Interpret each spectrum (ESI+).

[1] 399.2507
399.252 6 precursor
299.162 38 C12H28O6P+ (piece *OP(=O)(OCCOCCCC)OCCOCCCC)
243.099 3 C8H20O6P+ (C10H20O lost)
225.088 2 C8H18O5P+ (C10H22O2 lost)
199.073 100 C6H16O5P+
143.010 17 C2H8O5P+
125.000 6 C2H6O4P+
101.096 26 C6H13O+ (piece *CCOCCCC)
98.984 18 H4O4P+
89.060 1
83.086 25 C6H11+
Call: Putatively Tri(butoxyethyl)phosphate (C18H39O7P, [M+H]+): CCCCOCCOP(=O)(OCCOCCCC)OCCOCCCC. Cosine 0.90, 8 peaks. RT 10.5 min.

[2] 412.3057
380.280 11 C22H38NO4+ (CH4O lost)
348.253 5 C21H34NO3+ (C2H8O2 lost)
228.196 5 C13H26NO2+ (C10H16O3 lost)
196.170 4 C12H22NO+
186.149 8 C10H20NO2+
172.133 100 C9H18NO2+
154.123 5 C9H16NO+
140.107 48 C8H14NO+
123.080 4 C8H11O+
107.086 4
97.101 9 C7H13+
95.086 18 C7H11+
93.070 4
81.070 5 C6H9+
Call: Ion formula C23H42NO5+; adduct and structure open. Estimated probability 1.00. RT 10.5 min.

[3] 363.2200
363.222 2 precursor
241.216 2
195.032 3
177.022 21 C6H9O4S+ (C12H26O lost)
169.195 1
123.011 2
113.132 1
105.000 100 C3H5O2S+
99.117 2
85.101 26 C6H13+
77.006 4
Call: Ion C18H35O5S+, likely [M+H]+ of C18H34O5S; structure open. Estimated probability 0.98. RT 10.5 min.
Chance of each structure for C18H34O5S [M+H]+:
  CCCCCCCCCCCCOC(=O)CCS(=O)CCC(=O)O (in silico) 12%
  none of these 88%

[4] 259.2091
259.209 100 precursor
161.099 3 C8H17OS+ (C7H14 lost)
147.084 3 C7H15OS+ (C8H16 lost)
133.068 3 C6H13OS+ (C9H18 lost)
111.117 3 C8H15+ (C7H16OS lost)
105.037 3 C4H9OS+ (C11H22 lost)
97.101 11 C7H13+ (C8H18OS lost)
95.086 4 C7H11+ (C8H20OS lost)
91.021 4 C3H7OS+ (C12H24 lost)
87.026 3 C4H7S+ (C11H24O lost)
85.101 4 C6H13+ (C9H18OS lost)
83.086 12 C6H11+ (C9H20OS lost)
81.070 4 C6H9+ (C9H22OS lost)
77.006 7 C2H5OS+ (C13H26 lost)
Call: Ion C15H31OS+, likely [M+H]+ of C15H30OS; structure open. Estimated probability 0.90. RT 10.5 min.

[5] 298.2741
263.237 59 C18H31O+ (H2O + NH3 lost)
253.253 27 C17H33O+ (CH3NO lost)
245.227 62 C18H29+ (2 H2O + NH3 lost)
141.127 82 C9H17O+ (C9H19NO lost)
133.101 35 C10H13+ (C8H23NO2 lost)
123.117 61 C9H15+ (C9H21NO2 lost)
119.086 52 C9H11+ (C9H25NO2 lost)
111.117 41 C8H15+ (C10H21NO2 lost)
109.101 54 C8H13+ (C10H23NO2 lost)
107.086 38 C8H11+ (C10H25NO2 lost)
97.101 76 C7H13+
95.086 71 C7H11+
83.086 68 C6H11+
81.070 100 C6H9+
Call: Ion formula C18H36NO2+; adduct and structure open. Likely class: Fatty Acyls. Estimated probability 1.00. RT 10.5 min.

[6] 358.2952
322.238 49
177.127 53 C12H17O+ (C8H23NO3 lost)
173.117 90 C9H17O3+ (C11H23NO lost)
172.133 99 C9H18NO2+ (C11H22O2 lost)
156.138 24 C9H18NO+
155.107 70 C9H15O2+
154.122 64 C9H16NO+
139.112 22 C9H15O+
123.117 23 C9H15+
109.101 100 C8H13+
107.086 23 C8H11+
95.086 37 C7H11+
81.070 29 C6H9+
75.044 23 C3H7O2+
Call: Ion formula C20H40NO4+; adduct and structure open. Estimated probability 0.93. RT 10.6 min.

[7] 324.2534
324.254 19 precursor
292.227 100 C18H30NO2+ (CH4O lost)
264.232 9 C17H30NO+ (C2H4O2 lost)
179.143 30 C12H19O+ (C7H15NO2 lost)
161.132 4
133.101 2
126.091 25 C7H12NO+ (C12H22O2 lost)
114.091 16 C6H12NO+
109.101 5 C8H13+
98.096 19 C6H12N+
96.081 8 C6H10N+
95.086 15 C7H11+
83.086 3
81.070 6 C6H9+
Call: Ion formula C19H34NO3+; adduct and structure open. Estimated probability 1.00. RT 10.6 min.

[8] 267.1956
235.169 94 C15H23O2+ (CH4O lost)
175.148 81 C13H19+ (C3H8O3 lost)
139.075 86 C8H11O2+ (C8H16O lost)
137.096 79 C9H13O+ (C7H14O2 lost)
133.101 91 C10H13+ (C6H14O3 lost)
121.101 88 C9H13+ (C7H14O3 lost)
119.086 74 C9H11+ (C7H16O3 lost)
113.060 73 C6H9O2+ (C10H18O lost)
109.101 75 C8H13+ (C8H14O3 lost)
107.086 83 C8H11+ (C8H16O3 lost)
105.070 70 C8H9+ (C8H18O3 lost)
95.086 100 C7H11+ (C9H16O3 lost)
93.070 91 C7H9+ (C9H18O3 lost)
81.070 74 C6H9+ (C10H18O3 lost)
Call: Ion C16H27O3+, likely [M+H]+ of C16H26O3; structure open. Estimated probability 0.75. RT 10.6 min.

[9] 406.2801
259.154 25 C13H23O5+ (C7H17NO2 lost)
223.064 3
213.148 3
199.133 13 C11H19O3+
185.081 77 C9H13O4+
157.013 7 C6H5O5+
153.091 5 C9H13O2+
139.002 3
129.018 100 C5H5O4+
111.008 5 C5H3O3+
109.101 3
107.086 5 C8H11+
95.086 3
81.070 4
Call: Ion C20H40NO7+, likely [M+NH4]+ of C20H36O7; structure open. Estimated probability 0.96. RT 10.6 min.
Chance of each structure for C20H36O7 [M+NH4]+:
  CCCCCCOC(=O)C(O)(CC(=O)OCCCC)CC(=O)OCCCC 28%
  CCCCCCOC(=O)CC(O)(CC(=O)OCCCC)C(=O)OCCCC (in silico) 15%
  tributyl 2-ethoxypropane-1,2,3-tricarboxylate, CCCCOC(=O)CC(CC(=O)OCCCC)(OCC)C(=O)OCCCC 4%
  none of these 53%

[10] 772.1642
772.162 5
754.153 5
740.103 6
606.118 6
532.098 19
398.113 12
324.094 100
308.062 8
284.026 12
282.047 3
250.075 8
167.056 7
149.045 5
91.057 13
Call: Unknown. RT 10.6 min.

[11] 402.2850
229.180 100 C13H25O3+ (C8H15NO3 lost)
199.133 71 C11H19O3+
153.091 36 C9H13O2+
126.091 33
121.101 52 C9H13+
113.060 69 C6H9O2+
111.044 46 C6H7O2+
109.101 59 C8H13+
107.086 54 C8H11+
95.086 62 C7H11+
95.049 76 C6H7O+
93.070 37 C7H9+
85.065 40 C5H9O+
81.070 40 C6H9+
Call: Ion formula C21H40NO6+; adduct and structure open. Estimated probability 0.99. RT 10.6 min.

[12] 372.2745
323.222 64 C19H31O4+ (CH7NO lost)
305.211 68 C19H29O3+ (CH9NO2 lost)
291.196 32 C18H27O3+ (C2H11NO2 lost)
287.200 48 C19H27O2+ (CH11NO3 lost)
277.216 28 C18H29O2+ (C2H9NO3 lost)
273.185 100 C18H25O2+ (C2H13NO3 lost)
255.174 47 C18H23O+ (C2H15NO4 lost)
175.112 26 C12H15O+ (C8H23NO4 lost)
135.117 29 C10H15+
121.101 38 C9H13+
107.086 39 C8H11+
95.086 27 C7H11+
93.070 29 C7H9+
81.070 32 C6H9+
Call: Ion C20H38NO5+, likely [M+NH4]+ of C20H34O5; structure open. Estimated probability 0.99. RT 10.6 min.

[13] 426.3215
394.295 12 C23H40NO4+ (CH4O lost)
362.269 7 C22H36NO3+ (C2H8O2 lost)
186.149 100 C10H20NO2+
163.148 3
161.133 2
154.123 62 C9H16NO+
137.096 4 C9H13O+
121.101 3
119.086 4
109.101 10 C8H13+
107.086 4
95.086 6 C7H11+
93.070 4
81.070 3
Call: Ion formula C24H44NO5+; adduct and structure open. Estimated probability 1.00. RT 10.7 min.

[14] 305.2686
273.185 10
231.174 15
231.120 14
217.105 18
203.089 15
189.073 14
175.058 13
137.133 12 C10H17+ (C7H20O4 lost)
107.086 10 C8H11+ (C9H26O4 lost)
95.086 13 C7H11+
89.060 100
85.101 36 C6H13+
83.086 16 C6H11+
81.070 23 C6H9+
Call: Ion C17H37O4+, likely [M+H]+ of C17H36O4; structure open. Estimated probability 0.95. RT 10.7 min.

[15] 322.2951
305.269 11 C17H37O4+ (NH3 lost)
287.259 5
229.216 13 C14H29O2+ (C3H11NO2 lost)
165.112 3
147.102 6 C7H15O3+ (C10H25NO lost)
131.107 13 C7H15O2+ (C10H25NO2 lost)
117.055 3
107.070 3
103.075 2
97.101 3
89.060 100
87.044 7 C4H7O2+
85.101 31 C6H13+
83.086 6 C6H11+
Call: Ion C17H40NO4+, likely [M+NH4]+ of C17H36O4; structure open. Estimated probability 0.99. RT 10.7 min.
Chance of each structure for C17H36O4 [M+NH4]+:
  CCCCCCCCCCOCCOCCOCC(C)O (in silico) 16%
  none of these 84%

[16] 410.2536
207.102 29 C12H15O3+
193.122 6 C12H17O2+
187.133 10 C10H19O3+
173.118 11 C9H17O3+
167.107 7 C10H15O2+
155.107 15 C9H15O2+
149.096 7 C10H13O+
133.086 9
133.065 100 C9H9O+
109.101 10 C8H13+
107.086 8 C8H11+
105.070 66 C8H9+
89.060 17
85.101 10 C6H13+
Call: Ion formula C22H36NO6+; adduct and structure open. Estimated probability 0.98. RT 10.7 min.

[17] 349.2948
317.211 14
133.101 11 C10H13+
133.086 16
121.101 12 C9H13+
109.101 12 C8H13+
107.086 18 C8H11+
103.075 33 C5H11O2+
95.086 23 C7H11+
93.070 12 C7H9+
89.060 100
85.101 58 C6H13+
85.065 19 C5H9O+
83.086 14 C6H11+
81.070 13 C6H9+
Call: Ion C19H41O5+, likely [M+H]+ of C19H40O5; structure open. Estimated probability 0.97. RT 10.7 min.
Chance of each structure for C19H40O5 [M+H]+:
  2-[2-[2-(2-undecoxyethoxy)ethoxy]ethoxy]ethanol, CCCCCCCCCCCOCCOCCOCCOCCO 11%
  none of these 89%

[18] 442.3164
253.180 35 C15H25O3+ (C9H19NO3 lost)
235.169 48 C15H23O2+
173.117 73 C9H17O3+
159.102 74 C8H15O3+
149.096 13 C10H13O+
143.107 63 C8H15O2+
141.091 47 C8H13O2+
127.075 28 C7H11O2+
125.096 100 C8H13O+
121.101 23 C9H13+
111.080 16 C7H11O+
107.086 29 C8H11+
99.080 20 C6H11O+
95.086 75 C7H11+
Call: Ion C24H44NO6+, likely [M+NH4]+ of C24H40O6; structure open. Estimated probability 0.92. RT 10.8 min.

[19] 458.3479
441.321 23 C25H45O6+ (NH3 lost)
315.180 100 C16H27O6+ (C9H21N lost)
291.232 21
249.014 26
247.206 22 C17H27O+
209.117 25 C12H17O3+
165.091 60 C10H13O2+
149.096 16 C10H13O+
133.086 70
121.101 22 C9H13+
121.065 89 C8H9O+
93.070 19 C7H9+
89.060 94
85.101 25 C6H13+
Call: Ion formula C25H48NO6+; adduct and structure open. Likely class: Benzene and substituted derivatives. Estimated probability 1.00. RT 10.8 min.

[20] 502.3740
485.348 27 C27H49O7+ (NH3 lost)
359.207 51 C18H31O7+ (C9H21N lost)
291.232 41
247.206 26 C17H27O+
247.033 37
167.107 72 C10H15O2+
165.091 50 C10H13O2+
163.075 46 C10H11O2+
149.096 74 C10H13O+
133.086 72
131.086 40 C10H11+
121.065 63 C8H9O+
107.086 59 C8H11+
89.060 100
Call: Ion formula C27H52NO7+; adduct and structure open. Estimated probability 1.00. RT 10.8 min.

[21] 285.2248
285.225 100 precursor
235.242 3 C17H31+ (H2OS lost)
147.084 3 C7H15OS+ (C10H18 lost)
137.133 4 C10H17+ (C7H16OS lost)
133.068 3 C6H13OS+ (C11H20 lost)
123.117 8 C9H15+ (C8H18OS lost)
111.117 4 C8H15+ (C9H18OS lost)
109.101 11 C8H13+ (C9H20OS lost)
97.101 8 C7H13+ (C10H20OS lost)
95.086 12 C7H11+ (C10H22OS lost)
91.021 2 C3H7OS+ (C14H26 lost)
83.086 9 C6H11+
81.070 9 C6H9+
77.006 5 C2H5OS+
Call: Ion C17H33OS+, likely [M+H]+ of C17H32OS; structure open. Estimated probability 0.91. RT 10.8 min.

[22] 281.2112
281.212 43 precursor
249.185 100 C16H25O2+ (CH4O lost)
249.128 51
231.174 46 C16H23O+ (CH6O2 lost)
189.164 78 C14H21+ (C3H8O3 lost)
161.096 46
153.091 86 C9H13O2+ (C8H16O lost)
133.101 56 C10H13+ (C7H16O3 lost)
119.086 57 C9H11+ (C8H18O3 lost)
107.086 60 C8H11+ (C9H18O3 lost)
105.070 49 C8H9+ (C9H20O3 lost)
95.086 56 C7H11+ (C10H18O3 lost)
93.070 63 C7H9+ (C10H20O3 lost)
81.070 55 C6H9+
Call: Ion formula C17H29O3+; adduct and structure open. Estimated probability 1.00. RT 10.8 min.

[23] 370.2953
338.269 19 C20H36NO3+ (CH4O lost)
306.243 31 C19H32NO2+ (C2H8O2 lost)
227.128 100 C12H19O4+ (C9H21N lost)
209.117 5
193.159 10 C13H21O+ (C8H19NO3 lost)
165.091 58 C10H13O2+
139.075 8 C8H11O2+
133.086 20
126.091 5
121.065 78 C8H9O+
93.070 12 C7H9+
91.054 6 C7H7+
89.060 31
85.101 20 C6H13+
Call: Ion formula C21H40NO4+; adduct and structure open. Estimated probability 1.00. RT 10.8 min.

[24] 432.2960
211.133 8 C12H19O3+
173.117 10 C9H17O3+
159.102 4 C8H15O3+
153.091 3
151.112 100 C10H15O+
141.091 4
133.101 11 C10H13+
123.117 36 C9H15+
109.101 5 C8H13+
107.086 4 C8H11+
95.086 6 C7H11+
93.070 5 C7H9+
85.065 3
81.070 5 C6H9+
Call: Ion C22H42NO7+, likely [M+NH4]+ of C22H38O7; structure open. Estimated probability 0.99. RT 10.8 min.

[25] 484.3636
235.170 17 C15H23O2+
187.133 22 C10H19O3+
173.117 19 C9H17O3+
163.075 100 C10H11O2+
155.107 22 C9H15O2+
149.096 17 C10H13O+
127.112 31 C8H15O+
121.101 17 C9H13+
115.075 32 C6H11O2+
109.101 33 C8H13+
109.065 30 C7H9O+
107.086 27 C8H11+
105.034 23 C7H5O+
95.085 17 C7H11+
Call: Ion formula C27H50NO6+; adduct and structure open. Estimated probability 0.96. RT 10.8 min.

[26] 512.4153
327.202 43 C14H31O8+ (C12H27N lost)
283.175 4 C12H27O7+
239.149 4
221.138 3
177.112 18 C8H17O4+
163.076 3
149.096 2
133.086 77 C6H13O3+
125.096 4
121.101 3
107.086 4 C8H11+
95.086 3
89.060 100 C4H9O2+
87.044 4
Call: Ion C26H58NO8+, likely [M+NH4]+ of C26H54O8; structure open. Estimated probability 0.94. RT 10.9 min.
Chance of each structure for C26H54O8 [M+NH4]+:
  Dodecylheptaglycol, CCCCCCCCCCCCOCCOCCOCCOCCOCCOCCOCCO 30%
  CCCCCCCCCCC(C)OCCOCCOCCOCCOCCOCCOCCO (in silico) 5%
  none of these 65%

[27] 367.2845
223.169 5 C14H23O2+ (C8H16O2 lost)
221.154 24 C14H21O2+ (C8H18O2 lost)
203.143 13
185.132 10 C14H17+ (C8H22O4 lost)
161.132 5 C12H17+
159.117 5 C12H15+
145.101 8 C11H13+
121.101 24 C9H13+
119.086 7 C9H11+
113.060 81 C6H9O2+
111.117 9 C8H15+
109.101 8 C8H13+
97.065 27 C6H9O+
95.049 100 C6H7O+
Call: Ion formula C22H39O4+; adduct and structure open. Estimated probability 0.95. RT 10.9 min.

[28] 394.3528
394.349 6 precursor
377.326 69 C21H45O5+ (NH3 lost)
281.211 3
249.185 4
195.123 96 C8H19O5+ (C13H29N lost)
177.112 14
151.097 9 C6H15O4+
133.086 58
111.117 6 C8H15+
107.070 6 C4H11O3+
89.060 100
87.044 5 C4H7O2+
85.101 53 C6H13+
83.086 3
Call: Ion C21H48NO5+, likely [M+NH4]+ of C21H44O5; structure open. Estimated probability 0.99. RT 10.9 min.
Chance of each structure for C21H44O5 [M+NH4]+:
  2-[2-[2-(2-tridecoxyethoxy)ethoxy]ethoxy]ethanol, CCCCCCCCCCCCCOCCOCCOCCOCCO 39%
  2-[2-[2-[2-(11-methyldodecoxy)ethoxy]ethoxy]ethoxy]ethanol, CC(C)CCCCCCCCCCOCCOCCOCCOCCO 11%
  CCCCCCCCCC(C)CCOCCOCCOCCOCCO (in silico) 3%
  none of these 47%

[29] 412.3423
367.285 22 C22H39O4+ (C2H7N lost)
239.164 26 C14H23O3+ (C10H23NO lost)
223.169 24 C14H23O2+ (C10H23NO2 lost)
221.154 77 C14H21O2+ (C10H25NO2 lost)
203.143 23 C14H19O+
185.133 12 C14H17+
167.107 12 C10H15O2+
149.096 13 C10H13O+
121.101 27 C9H13+
113.060 70 C6H9O2+
109.101 11 C8H13+
107.086 15 C8H11+
97.065 32 C6H9O+
95.049 100 C6H7O+
Call: Ion formula C24H46NO4+; adduct and structure open. Estimated probability 0.92. RT 10.9 min.

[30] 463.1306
359.029 5 C17H9F2N2O3S+ (C6H13F lost)
355.070 19 C19H13F2N2OS+ (C4H9FO2 lost)
299.062 100 C16H9F2N2O2+ (C7H13FOS lost)
297.083 7
285.010 14
283.031 10
281.051 16
234.152 5
227.022 14
225.043 55
223.064 68
167.056 19
149.045 12
91.057 17 C4H11S+
Call: Level 2: C23H25F3N2O5S | [M+H-2H2O]+ | CC1CN(c2ccc(OC(F)(F)F)cc2)CC(C)N1S(=O)(=O)c1cccc2c1CC(C(=O)O)C2. RT 11.0 min.

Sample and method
Source given for the study: environmental samples
Acquired on: Q Exactive
Study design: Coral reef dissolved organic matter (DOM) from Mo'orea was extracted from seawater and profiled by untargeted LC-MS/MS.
Setting: coral reef, Mo'orea
Method: Q Exactive LC-MS/MS, PPL extract
Material: seawater DOM (PPL extract)
Title: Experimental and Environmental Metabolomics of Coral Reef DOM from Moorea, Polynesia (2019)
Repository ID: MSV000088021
